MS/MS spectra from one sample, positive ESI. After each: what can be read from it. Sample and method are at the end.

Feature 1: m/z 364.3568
strong (>30%): 55.054 [C4H7+] 57.069 [C4H9+] 69.070 [C5H9+]
medium (5-30%): 55.017 [C3H3O+] 67.054 [C5H7+] 71.085 [C5H11+] 79.054 [C6H7+] 83.085 [C6H11+]
weak (<5%): 56.057 59.059 69.033 70.073 81.070 [C6H9+] 85.101 86.060 [C4H8NO+] 93.070 [C7H9+] 95.085 [C7H11+] 97.101 [C7H13+] 107.084 111.080
Which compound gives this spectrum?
Ion formula C24H46NO+; adduct and structure open. Eluted at 1077 s.

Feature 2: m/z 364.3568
strong (>30%): 55.054 [C4H7+] 57.070 [C4H9+]
medium (5-30%): 67.054 [C5H7+] 69.070 [C5H9+] 71.086 [C5H11+] 81.070 [C6H9+] 83.085 [C6H11+]
weak (<5%): 55.018 [C3H3O+] 56.057 58.073 69.033 72.045 72.081 79.054 [C6H7+] 84.089 86.060 93.070 [C7H9+] 95.086 97.065 97.101
What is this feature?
Ion formula C24H46NO+; adduct and structure open. Eluted at 1064 s.

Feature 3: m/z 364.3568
strong (>30%): 55.054 [C4H7+] 57.069 [C4H9+] 69.070 [C5H9+]
medium (5-30%): 55.018 [C3H3O+] 56.057 67.054 [C5H7+] 81.070 [C6H9+] 83.086 [C6H11+] 95.085 [C7H11+] 97.101 [C7H13+]
weak (<5%): 70.073 71.085 [C5H11+] 72.044 72.080 79.054 [C6H7+] 86.060 [C4H8NO+] 93.069 [C7H9+] 97.064 [C6H9O+] 100.075 [C5H10NO+] 107.085 111.080
Which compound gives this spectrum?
Ion formula C24H46NO+; adduct and structure open. Eluted at 1073 s.

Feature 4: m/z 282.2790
strong (>30%): 55.054 [C4H7+] 57.070 [C4H9+]
medium (5-30%): 67.054 [C5H7+] 69.070 [C5H9+] 79.054 [C6H7+] 81.070 [C6H9+] 91.054 [C7H7+]
weak (<5%): 53.038 55.017 [C3H3O+] 56.058 58.073 65.038 69.033 70.074 71.084 72.044 74.937 83.086 [C6H11+] 95.085 97.064 105.069
What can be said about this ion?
Ion formula C18H36NO+; adduct and structure open. Class: Fatty Acyls. Eluted at 895 s.

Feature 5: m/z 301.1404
strong (>30%): 58.071 77.038 [C6H5+] 91.052 95.073 105.069 [C8H9+] 121.099 129.070 [C10H9+] 130.065 145.098 163.040 186.090
medium (5-30%): 65.036 67.042 95.088 105.044 119.087 182.098 182.113 193.104 201.091 [C13H13O2+] 201.115 215.085
What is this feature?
Ion formula C16H22NaO4+; adduct and structure open. Eluted at 1098 s.

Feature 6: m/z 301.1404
strong (>30%): 55.054 [C4H7+] 57.933 66.047 79.056 81.070 [C6H9+] 91.053 93.068 107.086 [C8H11+] 110.875 111.010 116.062 [C9H8+•] 131.085 [C10H11+] 144.072 165.068 215.083 246.098 256.082
medium (5-30%): 76.931 95.071 105.069 [C8H9+] 182.099 184.054
Best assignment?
Ion formula C16H22NaO4+; adduct and structure open. Eluted at 1040 s.

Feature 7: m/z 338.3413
strong (>30%): 55.054 [C4H7+] 57.069 [C4H9+] 88.075 [C4H10NO+]
medium (5-30%): 56.058 57.032 [C3H5O+] 58.074 69.069 [C5H9+] 71.085 [C5H11+] 74.061 [C3H8NO+] 81.070 [C6H9+] 83.086 [C6H11+] 84.081 [C5H10N+] 84.954 95.085 [C7H11+] 102.092 [C5H12NO+] 102.127 [C6H16N+] 121.051 133.064 157.101 256.260
weak (<5%): 55.017 [C3H3O+] 71.981
Identity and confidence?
Likely formula C22H43NO ([M+H]+, ion C22H44NO+). Eluted at 1054 s.
Possible structures for C22H43NO [M+H]+ (probability): 0.50 N-cyclohexylhexadecanamide, CCCCCCCCCCCCCCCC(=O)NC1CCCCC1; 0.50 none of these

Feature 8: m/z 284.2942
strong (>30%): 57.069 [C4H9+] 72.044 [C3H6NO+] 100.075 [C5H10NO+]
medium (5-30%): 55.017 [C3H3O+] 55.054 [C4H7+] 57.033 [C3H5O+] 58.072 67.054 [C5H7+] 74.937 87.068
weak (<5%): 69.070 72.081 73.048 101.081 102.091 105.069 114.090 116.106
What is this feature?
Likely formula C18H37NO ([M+H]+, ion C18H38NO+). Class: Fatty Acyls. Eluted at 987 s.

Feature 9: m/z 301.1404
strong (>30%): 55.018 [C3H3O+] 56.965 67.054 [C5H7+] 79.019 [C5H3O+] 79.054 [C6H7+] 81.069 [C6H9+] 91.054 [C7H7+] 93.068 109.102 [C8H13+] 116.999 122.070 123.078 [C6H12NaO+] 143.081 144.996 191.080 195.115 203.085
medium (5-30%): 82.073 152.047 [C8H8O3+•] 159.081 215.084 227.088
Annotation?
Ion formula C16H22NaO4+; adduct and structure open. Eluted at 877 s.

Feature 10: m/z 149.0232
strong (>30%): 51.023 [C4H3+] 53.001 [C3HO+] 57.934 65.038 [C5H5+] 77.038 [C6H5+]
medium (5-30%): 52.029 59.931 67.030 78.048 102.047 105.043 106.067
weak (<5%): 55.041 79.053 91.042 102.078
Best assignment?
Ion formula C8H5O3+; adduct and structure open. Eluted at 944 s.

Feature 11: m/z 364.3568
strong (>30%): 55.054 [C4H7+] 57.069 [C4H9+] 69.070 [C5H9+]
medium (5-30%): 56.057 67.054 [C5H7+] 71.086 [C5H11+] 79.054 [C6H7+] 81.069 [C6H9+] 83.086 [C6H11+] 93.069 [C7H9+] 95.085 [C7H11+]
weak (<5%): 55.017 [C3H3O+] 59.059 70.073 72.043 77.039 84.089 86.059 97.064 [C6H9O+] 97.101 [C7H13+] 100.075 107.083
Which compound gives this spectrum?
Ion formula C24H46NO+; adduct and structure open. Eluted at 1070 s.

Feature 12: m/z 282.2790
strong (>30%): 55.054 [C4H7+] 57.069 [C4H9+] 69.070 [C5H9+]
medium (5-30%): 55.017 [C3H3O+] 67.054 [C5H7+] 77.039 [C6H5+] 79.054 [C6H7+] 81.070 [C6H9+]
weak (<5%): 53.038 56.057 70.074 72.044 [C3H6NO+] 72.080 83.049 83.086 [C6H11+] 86.060 91.053 93.069 95.084 107.086 [C8H11+]
Identity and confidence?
Ion formula C18H36NO+; adduct and structure open. Eluted at 885 s.

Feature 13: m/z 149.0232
strong (>30%): 51.023 [C4H3+] 57.934 65.039 [C5H5+] 76.031 [C6H4+•] 77.038 [C6H5+]
medium (5-30%): 55.017 59.930 62.980 63.022 [C5H3+] 65.939 67.051 68.051 106.065 108.073 125.037
weak (<5%): 55.084 57.960 59.946 100.030 106.112
What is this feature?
Ion formula C8H5O3+; adduct and structure open. Eluted at 864 s.

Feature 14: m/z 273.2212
strong (>30%): 55.054 [C4H7+] 67.054 [C5H7+] 69.070 [C5H9+] 79.054 [C6H7+] 81.069 [C6H9+] 91.054 [C7H7+] 93.069 [C7H9+] 97.065 [C6H9O+] 105.069 [C8H9+]
medium (5-30%): 77.038 [C6H5+] 95.086 [C7H11+] 107.084 [C8H11+] 111.080 [C7H11O+] 115.054 [C9H7+] 117.071 [C9H9+] 119.084 128.062 [C10H8+•] 129.068 131.084 143.084 145.101 [C11H13+] 155.085
What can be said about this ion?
Likely formula C19H28O ([M+H]+, ion C19H29O+). Eluted at 916 s.

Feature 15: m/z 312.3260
strong (>30%): 57.070 [C4H9+] 72.044 [C3H6NO+] 100.076 [C5H10NO+]
medium (5-30%): 55.018 [C3H3O+] 55.054 [C4H7+] 57.033 [C3H5O+] 71.085 [C5H11+] 87.068 102.091 [C5H12NO+]
weak (<5%): 58.073 67.054 69.070 [C5H9+] 70.065 72.083 73.048 74.060 81.070 101.081 114.091 116.107 [C6H14NO+] 130.124
Identity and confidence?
Likely formula C20H41NO ([M+H]+, ion C20H42NO+). Class: Fatty Acyls. Eluted at 1082 s.
Possible structures for C20H41NO [M+H]+ (probability): 0.43 N,N-dimethyloctadecanamide, CCCCCCCCCCCCCCCCCC(=O)N(C)C; 0.57 none of these

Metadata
Listed for the study as a whole: bacterial community associated with wheatgrass, Agropyron cristatum
Acquired on: Agilent iFunnel 6550 Q-ToF LC/MS System
Study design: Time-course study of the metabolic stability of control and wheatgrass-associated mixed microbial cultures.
This injection: material: mixed microbial culture
Dataset: Metabolic output from Wheatgrass Mixed Microbial Culture
Keywords: stability, MMC
